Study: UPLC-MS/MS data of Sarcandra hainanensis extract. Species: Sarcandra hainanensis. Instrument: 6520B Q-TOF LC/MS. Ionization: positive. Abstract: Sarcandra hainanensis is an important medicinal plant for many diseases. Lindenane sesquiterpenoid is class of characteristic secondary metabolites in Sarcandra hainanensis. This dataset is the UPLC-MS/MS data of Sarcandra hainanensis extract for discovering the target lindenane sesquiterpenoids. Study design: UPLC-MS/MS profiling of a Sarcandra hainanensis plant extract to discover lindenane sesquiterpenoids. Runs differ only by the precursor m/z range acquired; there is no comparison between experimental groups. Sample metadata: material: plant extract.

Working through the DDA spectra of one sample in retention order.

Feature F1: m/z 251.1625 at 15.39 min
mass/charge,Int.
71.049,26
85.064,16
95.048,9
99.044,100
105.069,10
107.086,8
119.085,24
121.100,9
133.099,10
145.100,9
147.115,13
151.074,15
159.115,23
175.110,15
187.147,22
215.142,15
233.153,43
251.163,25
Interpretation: Likely formula C15H22O3 ([M+H]+, ion C15H23O3+).
Peak formulas, by exact mass: m/z 71.049 C4H7O+; m/z 85.064 C5H9O+; m/z 95.048 C6H7O+; m/z 99.044 C5H7O2+; m/z 105.069 C8H9+; m/z 107.086 C8H11+; m/z 119.085 C9H11+; m/z 147.115 C11H15+; m/z 151.074 C9H11O2+; m/z 159.115 C12H15+ (loss of C3H8O3); m/z 175.110 C12H15O+ (loss of C3H8O2); m/z 187.147 C14H19+ (loss of CH2O2 + H2O); m/z 215.142 C15H19O+ (loss of 2 H2O); m/z 233.153 C15H21O2+ (loss of H2O); m/z 251.163 C15H23O3+ precursor

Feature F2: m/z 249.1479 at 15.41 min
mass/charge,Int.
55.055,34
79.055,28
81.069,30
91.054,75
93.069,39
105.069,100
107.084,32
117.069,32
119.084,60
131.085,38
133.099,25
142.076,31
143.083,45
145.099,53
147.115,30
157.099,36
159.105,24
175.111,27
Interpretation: Likely formula C15H20O3 ([M+H]+, ion C15H21O3+). Class: Prenol lipids.
Peak formulas, by exact mass: m/z 55.055 C4H7+; m/z 79.055 C6H7+; m/z 81.069 C6H9+; m/z 91.054 C7H7+; m/z 93.069 C7H9+; m/z 105.069 C8H9+; m/z 107.084 C8H11+; m/z 117.069 C9H9+; m/z 119.084 C9H11+; m/z 143.083 C11H11+; m/z 147.115 C11H15+; m/z 157.099 C12H13+ (loss of C3H8O3); m/z 175.111 C12H15O+ (loss of C3H6O2)

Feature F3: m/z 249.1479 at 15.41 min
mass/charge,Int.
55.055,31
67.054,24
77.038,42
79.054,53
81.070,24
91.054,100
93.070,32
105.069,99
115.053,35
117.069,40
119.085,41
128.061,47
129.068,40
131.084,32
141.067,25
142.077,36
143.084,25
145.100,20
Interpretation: Likely formula C15H20O3 ([M+H]+, ion C15H21O3+). Class: Prenol lipids.
Peak formulas, by exact mass: m/z 55.055 C4H7+; m/z 67.054 C5H7+; m/z 77.038 C6H5+; m/z 79.054 C6H7+; m/z 81.070 C6H9+; m/z 91.054 C7H7+; m/z 93.070 C7H9+; m/z 105.069 C8H9+; m/z 115.053 C9H7+; m/z 117.069 C9H9+; m/z 119.085 C9H11+; m/z 143.084 C11H11+

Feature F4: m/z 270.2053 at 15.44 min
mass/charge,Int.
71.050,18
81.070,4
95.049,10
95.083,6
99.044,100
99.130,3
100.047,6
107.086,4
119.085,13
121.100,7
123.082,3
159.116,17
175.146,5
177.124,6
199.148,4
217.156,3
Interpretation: Likely formula C15H24O3 ([M+NH4]+, ion C15H28NO3+).
Peak formulas, by exact mass: m/z 71.050 C4H7O+; m/z 81.070 C6H9+; m/z 95.049 C6H7O+; m/z 99.044 C5H7O2+; m/z 107.086 C8H11+; m/z 119.085 C9H11+; m/z 159.116 C12H15+; m/z 175.146 C13H19+ (loss of C2H9NO3)

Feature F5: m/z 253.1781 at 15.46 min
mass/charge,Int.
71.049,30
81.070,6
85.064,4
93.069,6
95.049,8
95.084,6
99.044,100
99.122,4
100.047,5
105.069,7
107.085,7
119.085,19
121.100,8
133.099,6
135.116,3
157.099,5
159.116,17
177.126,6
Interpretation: Ion formula C15H25O3+; adduct and structure open.
Peak formulas, by exact mass: m/z 71.049 C4H7O+; m/z 81.070 C6H9+; m/z 93.069 C7H9+; m/z 95.049 C6H7O+; m/z 95.084 C7H11+; m/z 99.044 C5H7O2+; m/z 105.069 C8H9+; m/z 107.085 C8H11+; m/z 119.085 C9H11+; m/z 159.116 C12H15+ (loss of C3H10O3); m/z 177.126 C12H17O+ (loss of C3H8O2)

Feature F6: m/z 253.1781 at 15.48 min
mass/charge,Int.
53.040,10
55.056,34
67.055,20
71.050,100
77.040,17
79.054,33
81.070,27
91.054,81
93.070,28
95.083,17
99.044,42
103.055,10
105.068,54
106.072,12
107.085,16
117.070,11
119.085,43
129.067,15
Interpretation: Likely formula C15H24O3 ([M+H]+, ion C15H25O3+).
Peak formulas, by exact mass: m/z 67.055 C5H7+; m/z 71.050 C4H7O+; m/z 79.054 C6H7+; m/z 81.070 C6H9+; m/z 91.054 C7H7+; m/z 93.070 C7H9+; m/z 99.044 C5H7O2+; m/z 105.068 C8H9+; m/z 107.085 C8H11+; m/z 117.070 C9H9+; m/z 119.085 C9H11+

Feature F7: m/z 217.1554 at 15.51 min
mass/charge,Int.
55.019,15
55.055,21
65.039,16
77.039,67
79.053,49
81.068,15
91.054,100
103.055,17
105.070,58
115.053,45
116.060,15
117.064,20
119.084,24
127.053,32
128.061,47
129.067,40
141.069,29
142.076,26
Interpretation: Ion formula C15H21O+; adduct and structure open.
Peak formulas, by exact mass: m/z 55.019 C3H3O+; m/z 55.055 C4H7+; m/z 65.039 C5H5+; m/z 77.039 C6H5+; m/z 79.053 C6H7+; m/z 81.068 C6H9+; m/z 91.054 C7H7+; m/z 105.070 C8H9+; m/z 115.053 C9H7+; m/z 119.084 C9H11+ (loss of C6H10O)

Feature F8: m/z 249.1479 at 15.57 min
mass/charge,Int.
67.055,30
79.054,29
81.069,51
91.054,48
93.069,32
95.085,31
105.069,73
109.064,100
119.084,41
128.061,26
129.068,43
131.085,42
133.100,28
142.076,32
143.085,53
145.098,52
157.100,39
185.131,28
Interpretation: Likely formula C15H20O3 ([M+H]+, ion C15H21O3+). Class: Prenol lipids.
Peak formulas, by exact mass: m/z 67.055 C5H7+; m/z 79.054 C6H7+; m/z 81.069 C6H9+; m/z 91.054 C7H7+; m/z 93.069 C7H9+; m/z 95.085 C7H11+; m/z 105.069 C8H9+; m/z 109.064 C7H9O+; m/z 119.084 C9H11+; m/z 143.085 C11H11+; m/z 157.100 C12H13+ (loss of C3H8O3); m/z 185.131 C14H17+ (loss of CH2O2 + H2O)

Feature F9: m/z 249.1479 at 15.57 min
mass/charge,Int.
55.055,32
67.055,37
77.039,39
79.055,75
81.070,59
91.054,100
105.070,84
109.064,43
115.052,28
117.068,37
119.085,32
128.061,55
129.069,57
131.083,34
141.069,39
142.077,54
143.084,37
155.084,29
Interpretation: Likely formula C15H20O3 ([M+H]+, ion C15H21O3+). Class: Prenol lipids.
Peak formulas, by exact mass: m/z 55.055 C4H7+; m/z 67.055 C5H7+; m/z 77.039 C6H5+; m/z 79.055 C6H7+; m/z 81.070 C6H9+; m/z 91.054 C7H7+; m/z 105.070 C8H9+; m/z 109.064 C7H9O+; m/z 115.052 C9H7+; m/z 117.068 C9H9+; m/z 119.085 C9H11+; m/z 143.084 C11H11+; m/z 155.084 C12H11+ (loss of C3H10O3)

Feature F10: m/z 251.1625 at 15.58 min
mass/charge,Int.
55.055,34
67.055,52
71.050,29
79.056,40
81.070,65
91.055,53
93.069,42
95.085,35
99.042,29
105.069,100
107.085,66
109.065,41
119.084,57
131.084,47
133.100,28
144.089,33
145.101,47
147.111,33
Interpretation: Likely formula C15H22O3 ([M+H]+, ion C15H23O3+).
Peak formulas, by exact mass: m/z 55.055 C4H7+; m/z 67.055 C5H7+; m/z 71.050 C4H7O+; m/z 81.070 C6H9+; m/z 91.055 C7H7+; m/z 93.069 C7H9+; m/z 95.085 C7H11+; m/z 105.069 C8H9+; m/z 107.085 C8H11+; m/z 109.065 C7H9O+; m/z 119.084 C9H11+

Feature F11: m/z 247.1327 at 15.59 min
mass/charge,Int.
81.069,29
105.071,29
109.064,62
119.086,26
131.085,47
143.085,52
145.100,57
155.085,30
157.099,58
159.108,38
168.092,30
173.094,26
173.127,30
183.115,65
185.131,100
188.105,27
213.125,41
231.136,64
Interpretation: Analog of parthenolide (C=C1C(=O)OC2C1CCC(C)=CCCC1(C)OC21); mass difference -2.0157, -H2. 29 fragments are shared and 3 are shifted. Ion C15H19O3+, neutral C15H18O3. The link is tentative.
Peak formulas, by exact mass: m/z 81.069 C6H9+; m/z 109.064 C7H9O+; m/z 119.086 C9H11+; m/z 143.085 C11H11+; m/z 155.085 C12H11+ (loss of C3H8O3); m/z 157.099 C12H13+ (loss of C3H6O3); m/z 173.094 C12H13O+ (loss of C3H6O2); m/z 183.115 C14H15+ (loss of CH2O2 + H2O); m/z 185.131 C14H17+ (loss of CH2O3)

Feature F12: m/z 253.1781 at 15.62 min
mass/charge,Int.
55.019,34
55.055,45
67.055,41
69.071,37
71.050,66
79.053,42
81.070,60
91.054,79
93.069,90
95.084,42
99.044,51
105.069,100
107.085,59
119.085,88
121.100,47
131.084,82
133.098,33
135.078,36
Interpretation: Likely formula C15H24O3 ([M+H]+, ion C15H25O3+).
Peak formulas, by exact mass: m/z 55.019 C3H3O+; m/z 55.055 C4H7+; m/z 67.055 C5H7+; m/z 69.071 C5H9+; m/z 71.050 C4H7O+; m/z 79.053 C6H7+; m/z 81.070 C6H9+; m/z 91.054 C7H7+; m/z 93.069 C7H9+; m/z 95.084 C7H11+; m/z 99.044 C5H7O2+; m/z 105.069 C8H9+; m/z 107.085 C8H11+; m/z 119.085 C9H11+; m/z 135.078 C9H11O+

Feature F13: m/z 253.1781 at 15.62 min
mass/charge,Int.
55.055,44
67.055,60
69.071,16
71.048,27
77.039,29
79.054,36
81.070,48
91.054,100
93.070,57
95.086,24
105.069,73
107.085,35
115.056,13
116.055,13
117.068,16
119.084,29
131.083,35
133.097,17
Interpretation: Likely formula C15H24O3 ([M+H]+, ion C15H25O3+).
Peak formulas, by exact mass: m/z 55.055 C4H7+; m/z 67.055 C5H7+; m/z 69.071 C5H9+; m/z 71.048 C4H7O+; m/z 77.039 C6H5+; m/z 79.054 C6H7+; m/z 81.070 C6H9+; m/z 91.054 C7H7+; m/z 93.070 C7H9+; m/z 95.086 C7H11+; m/z 105.069 C8H9+; m/z 107.085 C8H11+; m/z 117.068 C9H9+; m/z 119.084 C9H11+

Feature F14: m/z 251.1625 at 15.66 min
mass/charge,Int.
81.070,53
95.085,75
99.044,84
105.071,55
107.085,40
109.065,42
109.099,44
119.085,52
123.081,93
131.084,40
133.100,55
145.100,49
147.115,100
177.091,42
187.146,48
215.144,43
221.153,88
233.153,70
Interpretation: Likely formula C15H22O3 ([M+H]+, ion C15H23O3+).
Peak formulas, by exact mass: m/z 81.070 C6H9+; m/z 95.085 C7H11+; m/z 99.044 C5H7O2+; m/z 105.071 C8H9+; m/z 107.085 C8H11+; m/z 109.065 C7H9O+; m/z 119.085 C9H11+; m/z 123.081 C8H11O+; m/z 147.115 C11H15+; m/z 177.091 C11H13O2+ (loss of C4H10O); m/z 187.146 C14H19+ (loss of CH2O2 + H2O); m/z 215.144 C15H19O+ (loss of 2 H2O); m/z 221.153 C14H21O2+ (loss of CH2O); m/z 233.153 C15H21O2+ (loss of H2O)

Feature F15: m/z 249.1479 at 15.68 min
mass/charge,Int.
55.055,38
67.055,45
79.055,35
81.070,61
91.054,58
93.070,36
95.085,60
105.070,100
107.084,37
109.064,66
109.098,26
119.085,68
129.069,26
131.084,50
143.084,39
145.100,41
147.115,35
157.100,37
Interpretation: Likely formula C15H20O3 ([M+H]+, ion C15H21O3+). Class: Prenol lipids.
Peak formulas, by exact mass: m/z 55.055 C4H7+; m/z 67.055 C5H7+; m/z 79.055 C6H7+; m/z 81.070 C6H9+; m/z 91.054 C7H7+; m/z 93.070 C7H9+; m/z 95.085 C7H11+; m/z 105.070 C8H9+; m/z 107.084 C8H11+; m/z 109.064 C7H9O+; m/z 119.085 C9H11+; m/z 143.084 C11H11+; m/z 147.115 C11H15+; m/z 157.100 C12H13+ (loss of C3H8O3)

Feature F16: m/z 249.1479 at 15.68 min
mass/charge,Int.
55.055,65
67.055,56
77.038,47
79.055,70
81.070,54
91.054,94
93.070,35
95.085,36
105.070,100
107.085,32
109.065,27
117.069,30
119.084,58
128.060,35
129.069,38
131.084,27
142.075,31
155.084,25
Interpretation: Likely formula C15H20O3 ([M+H]+, ion C15H21O3+). Class: Prenol lipids.
Peak formulas, by exact mass: m/z 55.055 C4H7+; m/z 67.055 C5H7+; m/z 77.038 C6H5+; m/z 79.055 C6H7+; m/z 81.070 C6H9+; m/z 91.054 C7H7+; m/z 93.070 C7H9+; m/z 95.085 C7H11+; m/z 105.070 C8H9+; m/z 107.085 C8H11+; m/z 109.065 C7H9O+; m/z 117.069 C9H9+; m/z 119.084 C9H11+; m/z 155.084 C12H11+ (loss of C3H10O3)

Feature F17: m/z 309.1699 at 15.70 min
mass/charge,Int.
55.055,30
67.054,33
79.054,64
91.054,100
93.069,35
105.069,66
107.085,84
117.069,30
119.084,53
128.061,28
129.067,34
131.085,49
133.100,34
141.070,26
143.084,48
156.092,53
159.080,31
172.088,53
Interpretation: Likely formula C17H24O5 ([M+H]+, ion C17H25O5+). Class: Prenol lipids.
Peak formulas, by exact mass: m/z 55.055 C4H7+; m/z 67.054 C5H7+; m/z 79.054 C6H7+; m/z 91.054 C7H7+; m/z 93.069 C7H9+; m/z 105.069 C8H9+; m/z 107.085 C8H11+; m/z 117.069 C9H9+; m/z 119.084 C9H11+; m/z 141.070 C11H9+; m/z 143.084 C11H11+; m/z 159.080 C11H11O+

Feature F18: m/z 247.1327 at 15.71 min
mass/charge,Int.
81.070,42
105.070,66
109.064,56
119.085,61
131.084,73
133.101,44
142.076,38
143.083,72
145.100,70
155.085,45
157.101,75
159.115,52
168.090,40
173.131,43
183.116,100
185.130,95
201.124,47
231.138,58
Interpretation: Ion formula C15H19O3+; adduct and structure open. Class: Prenol lipids.
Peak formulas, by exact mass: m/z 81.070 C6H9+; m/z 105.070 C8H9+; m/z 109.064 C7H9O+; m/z 119.085 C9H11+; m/z 143.083 C11H11+; m/z 155.085 C12H11+ (loss of C3H8O3); m/z 157.101 C12H13+ (loss of C3H6O3); m/z 159.115 C12H15+ (loss of C3H4O3); m/z 173.131 C13H17+ (loss of C2H2O3); m/z 183.116 C14H15+ (loss of CH2O2 + H2O); m/z 185.130 C14H17+ (loss of CH2O3)

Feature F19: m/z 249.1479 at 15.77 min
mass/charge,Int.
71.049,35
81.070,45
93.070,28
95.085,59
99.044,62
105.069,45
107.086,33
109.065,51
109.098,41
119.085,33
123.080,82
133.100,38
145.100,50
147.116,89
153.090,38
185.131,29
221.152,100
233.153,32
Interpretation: Ion formula C15H21O3+; adduct and structure open.
Peak formulas, by exact mass: m/z 71.049 C4H7O+; m/z 81.070 C6H9+; m/z 93.070 C7H9+; m/z 95.085 C7H11+; m/z 99.044 C5H7O2+; m/z 105.069 C8H9+; m/z 107.086 C8H11+; m/z 109.065 C7H9O+; m/z 119.085 C9H11+; m/z 123.080 C8H11O+; m/z 147.116 C11H15+; m/z 153.090 C9H13O2+ (loss of C6H8O); m/z 185.131 C14H17+ (loss of CH2O2 + H2O); m/z 221.152 C14H21O2+ (loss of CO)

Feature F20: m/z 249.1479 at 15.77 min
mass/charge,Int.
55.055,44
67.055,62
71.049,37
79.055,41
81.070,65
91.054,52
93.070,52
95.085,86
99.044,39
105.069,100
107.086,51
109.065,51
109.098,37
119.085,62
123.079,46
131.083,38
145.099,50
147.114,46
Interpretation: Likely formula C15H20O3 ([M+H]+, ion C15H21O3+). Class: Prenol lipids.
Peak formulas, by exact mass: m/z 55.055 C4H7+; m/z 67.055 C5H7+; m/z 71.049 C4H7O+; m/z 79.055 C6H7+; m/z 81.070 C6H9+; m/z 91.054 C7H7+; m/z 93.070 C7H9+; m/z 95.085 C7H11+; m/z 99.044 C5H7O2+; m/z 105.069 C8H9+; m/z 107.086 C8H11+; m/z 109.065 C7H9O+; m/z 119.085 C9H11+; m/z 123.079 C8H11O+

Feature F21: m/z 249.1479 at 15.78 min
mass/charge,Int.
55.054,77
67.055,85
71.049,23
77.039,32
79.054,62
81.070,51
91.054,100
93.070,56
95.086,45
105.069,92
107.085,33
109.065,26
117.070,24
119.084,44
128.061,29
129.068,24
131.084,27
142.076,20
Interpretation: Ion formula C15H21O3+; adduct and structure open.
Peak formulas, by exact mass: m/z 55.054 C4H7+; m/z 67.055 C5H7+; m/z 71.049 C4H7O+; m/z 77.039 C6H5+; m/z 79.054 C6H7+; m/z 81.070 C6H9+; m/z 91.054 C7H7+; m/z 93.070 C7H9+; m/z 95.086 C7H11+; m/z 105.069 C8H9+; m/z 107.085 C8H11+; m/z 109.065 C7H9O+; m/z 117.070 C9H9+; m/z 119.084 C9H11+

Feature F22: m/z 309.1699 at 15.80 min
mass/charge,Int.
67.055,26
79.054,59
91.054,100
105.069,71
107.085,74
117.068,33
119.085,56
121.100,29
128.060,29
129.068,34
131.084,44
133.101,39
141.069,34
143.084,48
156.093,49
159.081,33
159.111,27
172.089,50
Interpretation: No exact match. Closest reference: 3-methylidene-4-[(E)-3-methyl-4-(4-methyl-5-oxooxolan-2-yl)but-2-enyl]oxolan-2-one, C=C1C(=O)OCC1CC=C(C)CC1CC(C)C(=O)O1 ([M+H]+ 265.1434), shifted by +44.0262 (+C2H4O). (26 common, 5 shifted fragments) Formula C17H24O5, [M+H]+. Treat the relationship as a lead only.
Peak formulas, by exact mass: m/z 67.055 C5H7+; m/z 79.054 C6H7+; m/z 91.054 C7H7+; m/z 105.069 C8H9+; m/z 107.085 C8H11+; m/z 117.068 C9H9+; m/z 119.085 C9H11+; m/z 141.069 C11H9+; m/z 143.084 C11H11+; m/z 159.081 C11H11O+

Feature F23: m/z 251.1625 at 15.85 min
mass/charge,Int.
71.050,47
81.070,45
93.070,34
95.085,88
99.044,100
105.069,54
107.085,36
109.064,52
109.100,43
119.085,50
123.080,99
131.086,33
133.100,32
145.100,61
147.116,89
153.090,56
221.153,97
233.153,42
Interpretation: Likely formula C15H22O3 ([M+H]+, ion C15H23O3+).
Peak formulas, by exact mass: m/z 71.050 C4H7O+; m/z 81.070 C6H9+; m/z 93.070 C7H9+; m/z 95.085 C7H11+; m/z 99.044 C5H7O2+; m/z 105.069 C8H9+; m/z 107.085 C8H11+; m/z 109.064 C7H9O+; m/z 109.100 C8H13+; m/z 119.085 C9H11+; m/z 123.080 C8H11O+; m/z 147.116 C11H15+; m/z 153.090 C9H13O2+ (loss of C6H10O); m/z 221.153 C14H21O2+ (loss of CH2O); m/z 233.153 C15H21O2+ (loss of H2O)

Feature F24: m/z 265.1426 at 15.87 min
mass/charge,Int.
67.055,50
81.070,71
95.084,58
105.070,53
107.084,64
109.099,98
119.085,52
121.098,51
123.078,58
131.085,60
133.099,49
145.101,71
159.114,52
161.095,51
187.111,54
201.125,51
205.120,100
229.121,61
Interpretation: Ion formula C15H21O4+; adduct and structure open.
Possible structures for C15H22O5 [M+H-H2O]+ (probability): artemisinin, CC1CCC2C(C)C(=O)OC3OC4(C)CCC1C32OO4 12%; none of these 88%
Peak formulas, by exact mass: m/z 67.055 C5H7+; m/z 81.070 C6H9+; m/z 95.084 C7H11+; m/z 105.070 C8H9+; m/z 107.084 C8H11+; m/z 109.099 C8H13+; m/z 119.085 C9H11+; m/z 161.095 C11H13O+; m/z 187.111 C13H15O+ (loss of C2H6O3); m/z 201.125 C14H17O+ (loss of CH2O2 + H2O); m/z 205.120 C13H17O2+ (loss of C2H4O2); m/z 229.121 C15H17O2+ (loss of 2 H2O)

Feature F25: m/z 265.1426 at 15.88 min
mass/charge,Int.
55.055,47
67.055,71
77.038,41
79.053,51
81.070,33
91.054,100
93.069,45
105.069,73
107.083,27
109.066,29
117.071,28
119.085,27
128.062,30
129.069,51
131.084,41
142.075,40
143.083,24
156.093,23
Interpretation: Likely formula C15H20O4 ([M+H]+, ion C15H21O4+). Class: Prenol lipids.
Possible structures for C15H20O4 [M+H]+ (probability): C=C1C(=O)OCC1CC=C(C)CC1CC(C)C(=O)O1 28%; none of these 72%
Peak formulas, by exact mass: m/z 55.055 C4H7+; m/z 67.055 C5H7+; m/z 77.038 C6H5+; m/z 79.053 C6H7+; m/z 81.070 C6H9+; m/z 91.054 C7H7+; m/z 93.069 C7H9+; m/z 105.069 C8H9+; m/z 119.085 C9H11+

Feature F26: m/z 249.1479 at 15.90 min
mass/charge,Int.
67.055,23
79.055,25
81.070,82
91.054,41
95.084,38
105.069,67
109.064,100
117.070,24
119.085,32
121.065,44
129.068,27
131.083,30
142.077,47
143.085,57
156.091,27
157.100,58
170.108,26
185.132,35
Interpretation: Ion formula C15H21O3+; adduct and structure open. Class: Prenol lipids.
Peak formulas, by exact mass: m/z 67.055 C5H7+; m/z 79.055 C6H7+; m/z 81.070 C6H9+; m/z 91.054 C7H7+; m/z 95.084 C7H11+; m/z 105.069 C8H9+; m/z 109.064 C7H9O+; m/z 117.070 C9H9+; m/z 119.085 C9H11+; m/z 121.065 C8H9O+; m/z 143.085 C11H11+; m/z 157.100 C12H13+ (loss of C3H8O3); m/z 185.132 C14H17+ (loss of CH2O2 + H2O)

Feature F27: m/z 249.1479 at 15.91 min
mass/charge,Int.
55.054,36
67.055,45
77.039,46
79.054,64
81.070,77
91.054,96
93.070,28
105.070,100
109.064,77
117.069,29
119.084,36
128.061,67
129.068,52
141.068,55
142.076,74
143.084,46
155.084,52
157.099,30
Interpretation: Ion formula C15H21O3+; adduct and structure open. Class: Prenol lipids.
Peak formulas, by exact mass: m/z 55.054 C4H7+; m/z 67.055 C5H7+; m/z 77.039 C6H5+; m/z 79.054 C6H7+; m/z 81.070 C6H9+; m/z 91.054 C7H7+; m/z 93.070 C7H9+; m/z 105.070 C8H9+; m/z 109.064 C7H9O+; m/z 117.069 C9H9+; m/z 119.084 C9H11+; m/z 143.084 C11H11+; m/z 155.084 C12H11+ (loss of C3H10O3); m/z 157.099 C12H13+ (loss of C3H8O3)

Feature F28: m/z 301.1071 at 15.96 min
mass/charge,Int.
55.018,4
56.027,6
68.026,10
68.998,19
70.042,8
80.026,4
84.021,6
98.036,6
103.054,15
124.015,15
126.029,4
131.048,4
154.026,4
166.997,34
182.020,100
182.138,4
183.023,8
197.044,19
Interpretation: Likely formula C17H16O5 ([M+H]+, ion C17H17O5+). Class: Flavonoids.
Peak formulas, by exact mass: m/z 55.018 C3H3O+; m/z 68.998 C3HO2+; m/z 103.054 C8H7+; m/z 197.044 C9H9O5+

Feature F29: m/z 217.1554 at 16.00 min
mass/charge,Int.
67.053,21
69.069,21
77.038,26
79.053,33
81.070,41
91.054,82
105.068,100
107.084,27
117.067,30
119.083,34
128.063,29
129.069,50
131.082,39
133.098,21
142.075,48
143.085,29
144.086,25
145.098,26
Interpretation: Ion formula C15H21O+; adduct and structure open.
Peak formulas, by exact mass: m/z 67.053 C5H7+; m/z 69.069 C5H9+; m/z 77.038 C6H5+; m/z 79.053 C6H7+; m/z 81.070 C6H9+; m/z 91.054 C7H7+; m/z 105.068 C8H9+; m/z 107.084 C8H11+; m/z 119.083 C9H11+ (loss of C6H10O); m/z 143.085 C11H11+ (loss of C4H10O)
